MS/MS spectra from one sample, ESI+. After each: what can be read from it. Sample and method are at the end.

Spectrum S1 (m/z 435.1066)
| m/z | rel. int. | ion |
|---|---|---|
| 108.0422 | 6 | C4H7NNaO+ |
| 121.0287 | 10 | C7H5O2+ |
| 136.0620 | 11 | C5H6N5+ |
| 152.0322 | 6 | C5H7NNaO3+ |
| 158.0440 | 100 | C5H5N5Na+ |
| 184.0042 | 79 |  |
| 185.0119 | 6 |  |
| 218.0525 | 18 | C5H8N5O5+ |
| 282.0418 | 5 |  |
| 300.0515 | 7 | C10H15NNaO6S+ loss of C5H5N5 |
ID: Likely formula C15H20N6O6S ([M+Na]+, ion C15H20N6NaO6S+). Likely class: 5'-deoxyribonucleosides. Energy setting: 40.
Structure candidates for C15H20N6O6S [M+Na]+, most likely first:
  CC(=O)NC(CSCC1OC(n2cnc3c(N)ncnc32)C(O)C1O)C(=O)O (in silico) 10%
  other 90%

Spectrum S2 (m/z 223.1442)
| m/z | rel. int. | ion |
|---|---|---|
| 98.0602 | 4 | C5H8NO+ loss of C7H11NO |
| 116.0707 | 24 | C5H10NO2+ loss of C7H9N |
| 120.0809 | 26 | C8H10N+ loss of C4H9NO2 |
| 122.0966 | 3 | C8H12N+ loss of C4H7NO2 |
| 142.0863 | 6 | C7H12NO2+ loss of C5H7N |
| 180.1020 | 31 | C10H14NO2+ loss of C2H5N |
| 200.9843 | 4 |  |
| 206.1177 | 22 | C12H16NO2+ loss of NH3 |
| 208.9533 | 3 |  |
| 223.1441 | 100 | C12H19N2O2+ precursor |
ID: Ion formula C12H19N2O2+; adduct and structure open. Energy setting: 15.

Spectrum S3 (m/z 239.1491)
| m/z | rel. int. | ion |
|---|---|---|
| 89.0599 | 100 | C4H9O2+ loss of C6H14O4 |
| 133.0860 | 12 | C6H13O3+ loss of C4H10O3 |
| 136.1122 | 12 |  |
| 172.0648 | 14 |  |
| 175.0503 | 8 |  |
| 190.0753 | 22 |  |
| 196.9771 | 8 |  |
| 210.9926 | 5 |  |
| 211.0716 | 14 |  |
| 216.0544 | 6 |  |
ID: Likely formula C10H22O6 ([M+H]+, ion C10H23O6+). Energy setting: 30.
Structure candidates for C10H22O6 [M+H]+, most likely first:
  pentaethylene glycol, OCCOCCOCCOCCOCCO 43%
  other 57%

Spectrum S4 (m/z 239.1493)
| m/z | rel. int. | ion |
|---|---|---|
| 89.0600 | 100 | C4H9O2+ loss of C6H14O4 |
| 91.0546 | 7 | C7H7+ loss of C3H16O6 |
| 92.0621 | 5 |  |
| 93.0701 | 5 | C7H9+ loss of C3H14O6 |
| 109.0652 | 13 | C7H9O+ loss of C3H14O5 |
| 133.0862 | 11 | C6H13O3+ loss of C4H10O3 |
| 193.1338 | 5 |  |
| 194.9855 | 27 |  |
| 196.9774 | 12 |  |
| 210.9928 | 8 |  |
ID: Likely formula C10H22O6 ([M+H]+, ion C10H23O6+). Energy setting: 30.
Structure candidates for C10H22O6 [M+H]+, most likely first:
  pentaethylene glycol, OCCOCCOCCOCCOCCO 43%
  other 57%

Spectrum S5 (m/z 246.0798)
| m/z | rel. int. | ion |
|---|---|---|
| 58.0653 | 2 |  |
| 135.0807 | 5 | C9H11O+ loss of CH5NO3S |
| 166.1229 | 68 | C10H16NO+ loss of SO3 |
| 187.0062 | 5 | C7H7O4S+ loss of C3H9N |
| 202.9989 | 2 |  |
| 215.0376 | 6 | C9H11O4S+ loss of CH5N |
| 223.0156 | 3 |  |
| 225.0641 | 3 |  |
| 241.0261 | 7 |  |
| 246.0796 | 100 | C10H16NO4S+ precursor |
ID: Likely formula C10H15NO4S ([M+H]+, ion C10H16NO4S+). Energy setting: 15.
Structure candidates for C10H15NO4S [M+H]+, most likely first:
  CNC(C)Cc1cccc(OS(=O)(=O)O)c1 (in silico) 16%
  [4-[2-(methylamino)propyl]phenyl] hydrogen sulfate, CNC(C)Cc1ccc(OS(=O)(=O)O)cc1 11%
  other 73%

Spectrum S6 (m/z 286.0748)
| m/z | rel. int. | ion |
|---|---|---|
| 122.0273 | 36 | C3H8NO2S+ loss of C9H8O3 |
| 123.0443 | 100 | C7H7O2+ loss of C5H9NO3S |
| 147.0442 | 4 | C9H7O2+ loss of C3H9NO3S |
| 162.0221 | 10 | C5H8NO3S+ loss of C7H8O2 |
| 165.0549 | 30 | C9H9O3+ loss of C3H7NO2S |
| 183.1131 | 5 |  |
| 203.0230 | 7 |  |
| 245.0082 | 7 |  |
| 245.0447 | 5 |  |
| 280.9055 | 10 |  |
ID: Likely formula C12H15NO5S ([M+H]+, ion C12H16NO5S+). Likely class: Carboxylic acids and derivatives. Energy setting: 20.
Structure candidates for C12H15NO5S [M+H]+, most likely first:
  O=C(O)C(CS)NC(Cc1ccc(O)cc1)C(=O)O 13%
  NC(CSC(CC(=O)O)c1ccc(O)cc1)C(=O)O (in silico) 13%
  other 74%

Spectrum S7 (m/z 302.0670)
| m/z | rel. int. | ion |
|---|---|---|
| 148.0040 | 12 |  |
| 242.0111 | 1 |  |
| 279.0203 | 1 |  |
| 284.0214 | 1 |  |
| 284.0563 | 7 | C10H15NNaO5S+ loss of H2O |
| 302.0669 | 100 | C10H17NNaO6S+ precursor |
ID: Likely formula C10H17NO6S ([M+Na]+, ion C10H17NNaO6S+). Energy setting: 10.

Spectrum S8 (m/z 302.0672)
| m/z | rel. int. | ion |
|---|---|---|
| 84.0808 | 4 |  |
| 86.0964 | 3 |  |
| 126.0550 | 3 |  |
| 148.0041 | 100 |  |
| 176.0683 | 7 | C8H11NNaO2+ loss of C2H6O4S |
| 184.9896 | 3 |  |
| 196.0057 | 3 |  |
| 274.0106 | 3 |  |
| 279.0205 | 7 |  |
| 284.0437 | 5 |  |
ID: Likely formula C10H17NO6S ([M+Na]+, ion C10H17NNaO6S+). Energy setting: 40.

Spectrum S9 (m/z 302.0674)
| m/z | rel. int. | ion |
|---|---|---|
| 126.0553 | 1 | C6H8NO2+ loss of C4H9NaO4S |
| 148.0042 | 12 | C2H7NNaO3S+ loss of C8H10O3 |
| 240.0323 | 1 |  |
| 242.0112 | 1 |  |
| 279.0194 | 1 |  |
| 284.0220 | 3 |  |
| 284.0569 | 7 | C10H15NNaO5S+ loss of H2O |
| 302.0675 | 100 | C10H17NNaO6S+ precursor |
ID: Likely formula C10H17NO6S ([M+Na]+, ion C10H17NNaO6S+). Energy setting: 10.

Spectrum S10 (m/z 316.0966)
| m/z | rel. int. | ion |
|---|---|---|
| 100.0218 | 6 | C4H6NS+ |
| 195.0656 | 4 | C10H11O4+ loss of C2H7N3OS |
| 202.1189 | 3 |  |
| 203.0488 | 48 | C7H11N2O3S+ loss of C5H7NO2 |
| 213.0695 | 100 | C9H13N2O2S+ loss of C3H5NO3 |
| 273.0269 | 4 |  |
| 274.9533 | 3 |  |
| 292.9265 | 3 |  |
| 292.9638 | 3 |  |
| 316.0969 | 37 | C12H18N3O5S+ precursor |
ID: Likely formula C12H17N3O5S ([M+H]+, ion C12H18N3O5S+). Energy setting: 20.

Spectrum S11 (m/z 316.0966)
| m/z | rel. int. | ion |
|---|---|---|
| 85.0286 | 3 |  |
| 100.0218 | 66 | C4H6NS+ |
| 100.0759 | 3 |  |
| 127.0757 | 6 | C7H11O2+ loss of C5H7N3O3S |
| 153.0549 | 4 |  |
| 155.0705 | 4 |  |
| 158.0274 | 4 |  |
| 188.1154 | 4 |  |
| 203.0488 | 50 | C7H11N2O3S+ loss of C5H7NO2 |
| 213.0695 | 100 | C9H13N2O2S+ loss of C3H5NO3 |
ID: Likely formula C12H17N3O5S ([M+H]+, ion C12H18N3O5S+). Energy setting: 30.

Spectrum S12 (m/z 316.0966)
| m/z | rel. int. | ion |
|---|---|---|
| 100.0218 | 25 | C4H6NS+ |
| 127.0757 | 3 |  |
| 155.0706 | 4 |  |
| 188.1153 | 3 |  |
| 202.1189 | 4 |  |
| 203.0489 | 49 | C7H11N2O3S+ loss of C5H7NO2 |
| 213.0696 | 100 | C9H13N2O2S+ loss of C3H5NO3 |
| 273.0272 | 3 |  |
| 297.9835 | 3 |  |
| 316.0977 | 13 | C12H18N3O5S+ precursor |
ID: Likely formula C12H17N3O5S ([M+H]+, ion C12H18N3O5S+). Likely class: Carboxylic acids and derivatives. Energy setting: 25.

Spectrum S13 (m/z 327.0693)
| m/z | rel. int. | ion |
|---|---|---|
| 89.0601 | 21 | C4H9O2+ |
| 98.9844 | 5 |  |
| 133.0862 | 2 |  |
| 151.0369 | 100 | C6H8NaO3+ loss of C6H8O6 |
| 168.1139 | 3 |  |
| 187.0459 | 4 |  |
| 188.0712 | 4 |  |
| 199.0220 | 5 | C6H8NaO6+ loss of C6H8O3 |
| 205.0563 | 2 |  |
| 233.0370 | 3 |  |
ID: Likely formula C12H16O9 ([M+Na]+, ion C12H16NaO9+). Energy setting: 40.
Structure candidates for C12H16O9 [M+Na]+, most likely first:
  CC1=C(OC2OC(C(=O)O)C(O)C(O)C2O)C(=O)C(C)O1 (in silico) 12%
  other 88%

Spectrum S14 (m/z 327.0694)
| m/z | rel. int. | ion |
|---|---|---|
| 89.0600 | 23 | C4H9O2+ |
| 98.9846 | 10 |  |
| 130.0501 | 6 |  |
| 151.0370 | 100 | C6H8NaO3+ loss of C6H8O6 |
| 160.0760 | 9 |  |
| 168.1133 | 6 |  |
| 187.0457 | 6 | C4H11O8+ loss of C8H5NaO |
| 188.0711 | 36 |  |
| 199.0220 | 5 | C6H8NaO6+ loss of C6H8O3 |
| 201.0439 | 5 |  |
ID: Likely formula C12H16O9 ([M+Na]+, ion C12H16NaO9+). Energy setting: 40.
Structure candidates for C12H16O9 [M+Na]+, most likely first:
  CC1=C(OC2OC(C(=O)O)C(O)C(O)C2O)C(=O)C(C)O1 (in silico) 12%
  other 88%

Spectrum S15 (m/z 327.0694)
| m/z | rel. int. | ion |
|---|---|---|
| 89.0600 | 22 | C4H9O2+ |
| 98.9845 | 7 |  |
| 151.0370 | 100 | C6H8NaO3+ loss of C6H8O6 |
| 164.0709 | 3 |  |
| 169.0349 | 3 |  |
| 181.0114 | 3 |  |
| 187.0456 | 8 | C4H11O8+ loss of C8H5NaO |
| 188.0712 | 10 |  |
| 199.0220 | 5 | C6H8NaO6+ loss of C6H8O3 |
| 211.0460 | 3 |  |
ID: Likely formula C12H16O9 ([M+Na]+, ion C12H16NaO9+). Energy setting: 40.
Structure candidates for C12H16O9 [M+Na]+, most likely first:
  CC1=C(OC2OC(C(=O)O)C(O)C(O)C2O)C(=O)C(C)O1 (in silico) 12%
  other 88%

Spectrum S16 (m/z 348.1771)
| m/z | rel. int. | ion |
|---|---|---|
| 86.0967 | 100 | C5H12N+ |
| 87.0555 | 6 | C3H7N2O+ |
| 155.1182 | 12 | C8H15N2O+ loss of C6H11NO6 |
| 157.0175 | 6 |  |
| 173.1287 | 22 | C8H17N2O2+ loss of C6H9NO5 |
| 175.0280 | 6 |  |
| 201.1237 | 25 | C9H17N2O3+ loss of C5H9NO4 |
| 232.9927 | 6 |  |
| 251.0029 | 6 |  |
| 279.0207 | 14 |  |
ID: Likely formula C14H25N3O7 ([M+H]+, ion C14H26N3O7+). Energy setting: 40.
Structure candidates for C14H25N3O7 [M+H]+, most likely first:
  Leu-Ser-Glu, CC(C)CC(N)C(=O)NC(CO)C(=O)NC(CCC(=O)O)C(=O)O 13%
  Ser-Ile-Glu, CCC(C)C(NC(=O)C(N)CO)C(=O)NC(CCC(=O)O)C(=O)O 12%
  Leu-Asp-Thr, CC(C)CC(N)C(=O)NC(CC(=O)O)C(=O)NC(C(=O)O)C(C)O 10%
  Ile-Asp-Thr, CCC(C)C(N)C(=O)NC(CC(=O)O)C(=O)NC(C(=O)O)C(C)O 10%
  Ser-Leu-Glu, CC(C)CC(NC(=O)C(N)CO)C(=O)NC(CCC(=O)O)C(=O)O 7%
  other 48%

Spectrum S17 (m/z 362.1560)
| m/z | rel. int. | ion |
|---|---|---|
| 69.0701 | 17 | C5H9+ |
| 70.0289 | 28 | C3H4NO+ |
| 70.0652 | 13 | C4H8N+ |
| 74.0238 | 22 | C2H4NO2+ |
| 86.0966 | 77 | C5H12N+ |
| 88.0395 | 100 | C3H6NO2+ |
| 116.0020 | 17 |  |
| 186.0548 | 14 | C11H8NO2+ loss of C3H16N2O6 |
| 241.0260 | 27 |  |
| 279.0208 | 18 |  |
ID: Likely formula C14H23N3O8 ([M+H]+, ion C14H24N3O8+). Energy setting: 60.

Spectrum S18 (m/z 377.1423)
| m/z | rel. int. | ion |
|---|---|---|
| 86.0966 | 5 |  |
| 172.9523 | 1 |  |
| 181.0722 | 2 |  |
| 201.1237 | 1 |  |
| 202.1271 | 1 |  |
| 231.0841 | 91 | C8H16NaO6+ loss of C6H10O4 |
| 255.0407 | 1 |  |
| 280.0909 | 1 |  |
| 293.1501 | 1 |  |
| 377.1421 | 100 | C14H26NaO10+ precursor |
ID: Likely formula C14H26O10 ([M+Na]+, ion C14H26NaO10+). Likely class: Organooxygen compounds. Energy setting: 30.

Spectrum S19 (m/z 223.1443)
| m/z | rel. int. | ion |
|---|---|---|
| 116.0709 | 7 | C5H10NO2+ loss of C7H9N |
| 120.0810 | 9 | C8H10N+ loss of C4H9NO2 |
| 142.0864 | 1 | C7H12NO2+ loss of C5H7N |
| 176.9921 | 1 |  |
| 177.9898 | 2 |  |
| 180.1022 | 10 | C10H14NO2+ loss of C2H5N |
| 200.9725 | 1 |  |
| 205.1337 | 1 | C12H17N2O+ loss of H2O |
| 206.1178 | 11 | C12H16NO2+ loss of NH3 |
| 223.1443 | 100 | C12H19N2O2+ precursor |
ID: Ion formula C12H19N2O2+; adduct and structure open. Energy setting: 10.

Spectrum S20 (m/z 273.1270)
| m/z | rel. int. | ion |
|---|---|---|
| 56.0496 | 1 |  |
| 56.9650 | 1 |  |
| 83.0606 | 1 |  |
| 84.0810 | 1 |  |
| 102.0551 | 100 | C4H8NO2+ loss of C8H13NOS |
| 167.0455 | 1 |  |
ID: Ion formula probably C12H21N2O3S+. Energy setting: 50.

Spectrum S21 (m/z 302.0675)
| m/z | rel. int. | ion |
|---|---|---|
| 70.0652 | 4 |  |
| 84.0811 | 6 | C5H10N+ |
| 114.0665 | 3 |  |
| 126.0554 | 12 | C6H8NO2+ loss of C4H9NaO4S |
| 148.0043 | 100 | C2H7NNaO3S+ loss of C8H10O3 |
| 176.0687 | 7 | C8H11NNaO2+ loss of C2H6O4S |
| 184.9902 | 5 | C7H5O4S+ loss of C3H12NNaO2 |
| 196.0060 | 7 | C8H6NO3S+ loss of C2H11NaO3 |
| 279.0210 | 3 |  |
| 284.0443 | 10 |  |
ID: Likely formula C10H17NO6S ([M+Na]+, ion C10H17NNaO6S+). Energy setting: 40.

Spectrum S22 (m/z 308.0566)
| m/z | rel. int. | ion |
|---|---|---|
| 152.0320 | 100 | C5H7NNaO3+ loss of C7H8O2S |
| 184.0041 | 4 | C5H7NNaO3S+ loss of C7H8O2 |
| 201.0069 | 5 |  |
| 264.1345 | 3 |  |
| 266.9939 | 6 |  |
| 267.0292 | 5 | C10H12NaO5S+ loss of C2H3N |
| 285.0045 | 7 |  |
| 285.0397 | 13 |  |
| 303.0502 | 2 |  |
| 308.0562 | 16 | C12H15NNaO5S+ precursor |
ID: Likely formula C12H15NO5S ([M+Na]+, ion C12H15NNaO5S+). Likely class: Carboxylic acids and derivatives. Energy setting: 15.
Structure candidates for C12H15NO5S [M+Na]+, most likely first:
  CC(=O)NC(C[S+]([O-])Cc1ccccc1O)C(=O)O (in silico) 7%
  CC(=O)NC(CS(=O)Cc1cccc(O)c1)C(=O)O 7%
  other 86%

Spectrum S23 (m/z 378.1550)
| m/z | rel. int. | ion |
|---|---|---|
| 122.0602 | 12 | C7H8NO+ |
| 134.0602 | 12 | C8H8NO+ |
| 136.0758 | 6 | C8H10NO+ |
| 146.0602 | 9 | C9H8NO+ |
| 147.0682 | 2 |  |
| 160.0758 | 10 | C10H10NO+ |
| 174.0915 | 2 |  |
| 202.0864 | 3 |  |
| 202.0999 | 3 |  |
| 202.1227 | 100 | C13H16NO+ loss of C6H8O6 |
ID: Ion formula C19H24NO7+; adduct and structure open. Energy setting: 50.

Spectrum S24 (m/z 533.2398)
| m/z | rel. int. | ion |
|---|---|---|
| 70.0652 | 5 | C4H8N+ |
| 228.1342 | 3 | C10H18N3O3+ |
| 246.1455 | 11 | C10H20N3O4+ |
| 281.1255 | 5 | C12H17N4O4+ |
| 288.1019 | 43 |  |
| 402.1457 | 15 | C15H24N5O6S+ loss of C6H13NO2 |
| 412.2204 | 4 | C18H30N5O6+ loss of C3H7NO2S |
| 436.1869 | 13 | C16H30N5O7S+ loss of C5H7NO |
| 516.2136 | 8 | C21H34N5O8S+ loss of NH3 |
| 533.2401 | 100 | C21H37N6O8S+ precursor |
ID: Likely formula C21H36N6O8S ([M+H]+, ion C21H37N6O8S+). Energy setting: 20.

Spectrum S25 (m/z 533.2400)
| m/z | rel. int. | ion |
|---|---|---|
| 70.0652 | 5 | C4H8N+ |
| 178.2253 | 4 |  |
| 246.1452 | 7 | C10H20N3O4+ |
| 281.1248 | 7 | C12H17N4O4+ |
| 288.1020 | 47 |  |
| 402.1454 | 13 | C15H24N5O6S+ loss of C6H13NO2 |
| 412.2186 | 4 | C18H30N5O6+ loss of C3H7NO2S |
| 436.1861 | 13 | C16H30N5O7S+ loss of C5H7NO |
| 516.2123 | 8 | C21H34N5O8S+ loss of NH3 |
| 533.2401 | 100 | C21H37N6O8S+ precursor |
ID: Likely formula C21H36N6O8S ([M+H]+, ion C21H37N6O8S+). Likely class: Polypeptides. Energy setting: 20.

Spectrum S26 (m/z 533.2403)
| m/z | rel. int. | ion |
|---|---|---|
| 70.0652 | 5 | C4H8N+ |
| 246.1453 | 7 | C10H20N3O4+ |
| 281.1250 | 7 | C12H17N4O4+ |
| 288.1020 | 52 |  |
| 402.1448 | 13 | C15H24N5O6S+ loss of C6H13NO2 |
| 403.1299 | 4 |  |
| 412.2189 | 5 | C18H30N5O6+ loss of C3H7NO2S |
| 436.1887 | 10 |  |
| 516.2126 | 6 | C21H34N5O8S+ loss of NH3 |
| 533.2402 | 100 | C21H37N6O8S+ precursor |
ID: Likely formula C21H36N6O8S ([M+H]+, ion C21H37N6O8S+). Likely class: Polypeptides. Energy setting: 20.

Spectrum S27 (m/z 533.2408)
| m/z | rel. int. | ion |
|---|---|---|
| 70.0653 | 5 | C4H8N+ |
| 246.1445 | 7 | C10H20N3O4+ |
| 288.1018 | 35 |  |
| 357.0871 | 5 | C13H17N4O6S+ loss of C8H20N2O2 |
| 402.1443 | 11 | C15H24N5O6S+ loss of C6H13NO2 |
| 412.2188 | 5 | C18H30N5O6+ loss of C3H7NO2S |
| 436.1866 | 11 | C16H30N5O7S+ loss of C5H7NO |
| 515.2316 | 5 |  |
| 516.2129 | 5 | C21H34N5O8S+ loss of NH3 |
| 533.2397 | 100 | C21H37N6O8S+ precursor |
ID: Likely formula C21H36N6O8S ([M+H]+, ion C21H37N6O8S+). Likely class: Polypeptides. Energy setting: 20.

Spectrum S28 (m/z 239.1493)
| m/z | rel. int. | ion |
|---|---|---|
| 84.9601 | 10 |  |
| 89.0601 | 100 | C4H9O2+ loss of C6H14O4 |
| 96.0811 | 8 |  |
| 133.0863 | 11 | C6H13O3+ loss of C4H10O3 |
| 181.9891 | 13 |  |
| 197.9615 | 7 |  |
| 199.9997 | 22 |  |
| 200.9583 | 8 |  |
| 215.0229 | 11 |  |
| 218.9701 | 12 |  |
ID: Likely formula C10H22O6 ([M+H]+, ion C10H23O6+). Energy setting: 30.
Structure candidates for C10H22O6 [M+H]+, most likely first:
  pentaethylene glycol, OCCOCCOCCOCCOCCO 43%
  other 57%

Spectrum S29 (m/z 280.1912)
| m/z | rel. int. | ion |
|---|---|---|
| 58.0654 | 14 | C3H8N+ |
| 120.0811 | 1 | C8H10N+ loss of C8H16O3 |
| 126.0222 | 2 |  |
| 132.0658 | 1 | C5H10NO3+ loss of C11H16 |
| 137.0600 | 1 | C8H9O2+ loss of C8H17NO |
| 217.1229 | 1 | C14H17O2+ loss of C2H9NO |
| 234.0802 | 1 |  |
| 262.0748 | 2 |  |
| 262.1805 | 1 | C16H24NO2+ loss of H2O |
| 280.1911 | 100 | C16H26NO3+ precursor |
ID: Likely formula C16H25NO3 ([M+H]+, ion C16H26NO3+). Energy setting: 15.

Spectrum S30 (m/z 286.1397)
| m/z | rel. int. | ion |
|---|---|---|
| 69.0700 | 16 | C5H9+ |
| 86.0965 | 72 | C5H12N+ |
| 99.0554 | 35 | C4H7N2O+ loss of C8H13NO4 |
| 114.0664 | 13 | C4H8N3O+ loss of C8H12O4 |
| 127.0503 | 100 | C5H7N2O2+ loss of C7H13NO3 |
| 172.0716 | 58 | C6H10N3O3+ loss of C6H10O2 |
| 178.9790 | 24 |  |
| 240.0508 | 12 |  |
| 240.1343 | 29 | C11H18N3O3+ loss of CH2O2 |
| 280.9049 | 14 |  |
ID: Ion formula C12H20N3O5+; adduct and structure open. Energy setting: 30.

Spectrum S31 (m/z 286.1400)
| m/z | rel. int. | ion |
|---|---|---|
| 86.0967 | 20 | C5H12N+ |
| 115.0505 | 13 | C4H7N2O2+ loss of C8H13NO3 |
| 127.0504 | 12 | C5H7N2O2+ loss of C7H13NO3 |
| 155.1181 | 31 | C8H15N2O+ loss of C4H5NO4 |
| 172.0719 | 20 | C6H10N3O3+ loss of C6H10O2 |
| 178.9791 | 7 |  |
| 183.1131 | 100 | C9H15N2O2+ loss of C3H5NO3 |
| 240.1346 | 51 | C11H18N3O3+ loss of CH2O2 |
| 245.0111 | 11 |  |
| 280.9054 | 15 |  |
ID: Ion formula C12H20N3O5+; adduct and structure open. Energy setting: 20.

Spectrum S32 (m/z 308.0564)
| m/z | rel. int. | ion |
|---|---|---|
| 83.0491 | 12 | C5H7O+ |
| 93.0701 | 20 | C7H9+ |
| 107.0494 | 44 | C7H7O+ |
| 114.0661 | 22 |  |
| 139.0241 | 100 |  |
| 152.0319 | 28 | C5H7NNaO3+ loss of C7H8O2S |
| 178.9787 | 15 |  |
| 198.0215 | 12 | C8H8NO3S+ loss of C4H7NaO2 |
| 201.0064 | 14 |  |
| 248.0091 | 24 |  |
ID: Likely formula C12H15NO5S ([M+Na]+, ion C12H15NNaO5S+). Likely class: Carboxylic acids and derivatives. Energy setting: 40.

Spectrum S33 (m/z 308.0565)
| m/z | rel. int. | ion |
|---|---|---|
| 93.0701 | 30 | C7H9+ |
| 105.0699 | 10 | C8H9+ |
| 107.0492 | 44 | C7H7O+ |
| 114.0661 | 15 |  |
| 123.1167 | 10 | C9H15+ loss of C3NNaO5S |
| 139.0240 | 100 |  |
| 152.0318 | 27 | C5H7NNaO3+ loss of C7H8O2S |
| 167.1177 | 11 |  |
| 195.1129 | 32 |  |
| 201.0063 | 12 |  |
ID: Likely formula C12H15NO5S ([M+Na]+, ion C12H15NNaO5S+). Likely class: Carboxylic acids and derivatives. Energy setting: 40.

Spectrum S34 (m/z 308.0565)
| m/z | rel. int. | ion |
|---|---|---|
| 84.0808 | 5 | C5H10N+ |
| 93.0700 | 9 | C7H9+ |
| 98.0965 | 5 | C6H12N+ |
| 107.0493 | 39 | C7H7O+ |
| 114.0664 | 9 |  |
| 139.0241 | 100 |  |
| 152.0319 | 31 | C5H7NNaO3+ loss of C7H8O2S |
| 184.0042 | 5 | C5H7NNaO3S+ loss of C7H8O2 |
| 195.1131 | 9 |  |
| 201.0071 | 10 |  |
ID: Likely formula C12H15NO5S ([M+Na]+, ion C12H15NNaO5S+). Likely class: Carboxylic acids and derivatives. Energy setting: 40.

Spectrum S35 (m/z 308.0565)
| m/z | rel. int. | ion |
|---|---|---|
| 93.0701 | 16 | C7H9+ |
| 107.0494 | 10 | C7H7O+ |
| 107.0857 | 7 | C8H11+ |
| 139.0242 | 60 |  |
| 151.1120 | 7 | C10H15O+ loss of C2NNaO4S |
| 152.0320 | 100 | C5H7NNaO3+ loss of C7H8O2S |
| 184.0042 | 15 | C5H7NNaO3S+ loss of C7H8O2 |
| 195.1133 | 15 |  |
| 201.0069 | 35 |  |
| 248.0094 | 10 |  |
ID: Likely formula C12H15NO5S ([M+Na]+, ion C12H15NNaO5S+). Energy setting: 30.

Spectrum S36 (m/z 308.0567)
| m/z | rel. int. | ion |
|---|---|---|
| 114.0664 | 1 |  |
| 152.0320 | 100 | C5H7NNaO3+ loss of C7H8O2S |
| 184.0041 | 3 |  |
| 201.0068 | 3 |  |
| 285.0398 | 2 |  |
| 290.0313 | 2 |  |
| 290.1421 | 1 |  |
| 308.0566 | 77 | C12H15NNaO5S+ precursor |
ID: Likely formula C12H15NO5S ([M+Na]+, ion C12H15NNaO5S+). Likely class: Carboxylic acids and derivatives. Energy setting: 10.
Structure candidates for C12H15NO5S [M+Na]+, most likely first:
  CC(=O)NC(C[S+]([O-])Cc1ccccc1O)C(=O)O (in silico) 7%
  CC(=O)NC(CS(=O)Cc1cccc(O)c1)C(=O)O 7%
  other 86%

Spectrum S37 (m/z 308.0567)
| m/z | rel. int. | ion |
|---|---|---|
| 152.0321 | 100 | C5H7NNaO3+ loss of C7H8O2S |
| 184.0041 | 6 | C5H7NNaO3S+ loss of C7H8O2 |
| 201.0069 | 8 |  |
| 290.0314 | 3 |  |
| 290.1420 | 2 |  |
| 308.0567 | 18 | C12H15NNaO5S+ precursor |
ID: Likely formula C12H15NO5S ([M+Na]+, ion C12H15NNaO5S+). Likely class: Carboxylic acids and derivatives. Energy setting: 15.
Structure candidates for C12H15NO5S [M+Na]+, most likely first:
  CC(=O)NC(C[S+]([O-])Cc1ccccc1O)C(=O)O (in silico) 7%
  CC(=O)NC(CS(=O)Cc1cccc(O)c1)C(=O)O 7%
  other 86%

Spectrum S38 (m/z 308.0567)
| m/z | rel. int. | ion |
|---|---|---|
| 55.0542 | 11 | C4H7+ |
| 84.0807 | 14 | C5H10N+ |
| 93.0701 | 25 | C7H9+ |
| 107.0494 | 41 | C7H7O+ |
| 114.0664 | 20 |  |
| 139.0242 | 100 |  |
| 152.0318 | 19 | C5H7NNaO3+ loss of C7H8O2S |
| 178.9790 | 14 |  |
| 180.9944 | 12 |  |
| 201.0068 | 14 |  |
ID: Likely formula C12H15NO5S ([M+Na]+, ion C12H15NNaO5S+). Energy setting: 40.

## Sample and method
Organism listed for the study: Homo sapiens
Study: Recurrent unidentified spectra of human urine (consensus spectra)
